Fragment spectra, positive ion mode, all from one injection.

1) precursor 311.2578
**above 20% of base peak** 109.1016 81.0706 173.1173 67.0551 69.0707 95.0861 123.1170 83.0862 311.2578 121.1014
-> The ion is C19H35O3+. Likely class: Fatty Acyls. (p = 1.00). tR 694 s.
Peaks: m/z 311.2578 precursor; m/z 173.1173 C9H17O3+; m/z 123.1170 C9H15+; m/z 109.1016 C8H13+; m/z 95.0861 C7H11+; m/z 83.0862 C6H11+; m/z 81.0706 C6H9+; m/z 69.0707 C5H9+; m/z 67.0551 C5H7+

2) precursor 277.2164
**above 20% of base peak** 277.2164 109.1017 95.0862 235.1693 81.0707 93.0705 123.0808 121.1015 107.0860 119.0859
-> The ion is C18H29O2+. (p = 1.00). tR 692 s.
Peaks: m/z 277.2164 precursor; m/z 235.1693 C15H23O2+; m/z 119.0859 C9H11+; m/z 109.1017 C8H13+; m/z 107.0860 C8H11+; m/z 95.0862 C7H11+; m/z 93.0705 C7H9+; m/z 81.0707 C6H9+

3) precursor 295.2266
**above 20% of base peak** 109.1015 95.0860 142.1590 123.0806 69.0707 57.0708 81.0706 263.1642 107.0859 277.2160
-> The ion is C18H31O3+. (p = 1.00). tR 693 s.
Peaks: m/z 109.1015 C8H13+; m/z 107.0859 C8H11+; m/z 95.0860 C7H11+; m/z 81.0706 C6H9+; m/z 69.0707 C5H9+; m/z 57.0708 C4H9+

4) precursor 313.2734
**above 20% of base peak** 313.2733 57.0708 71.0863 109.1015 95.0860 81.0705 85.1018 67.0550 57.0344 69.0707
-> Unknown. tR 693 s.

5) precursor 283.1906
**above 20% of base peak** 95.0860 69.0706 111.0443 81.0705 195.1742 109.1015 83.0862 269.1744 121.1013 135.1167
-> The ion is C16H27O4+. (p = 0.99). tR 692 s.
Peaks: m/z 135.1167 C10H15+; m/z 111.0443 C6H7O2+; m/z 109.1015 C8H13+; m/z 95.0860 C7H11+; m/z 83.0862 C6H11+; m/z 81.0705 C6H9+; m/z 69.0706 C5H9+

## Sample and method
Source given for the study: environmental samples
Method: laboratory 12
Material: algae extract 45% in marine DOM
Extract: PPL solid-phase extraction
Data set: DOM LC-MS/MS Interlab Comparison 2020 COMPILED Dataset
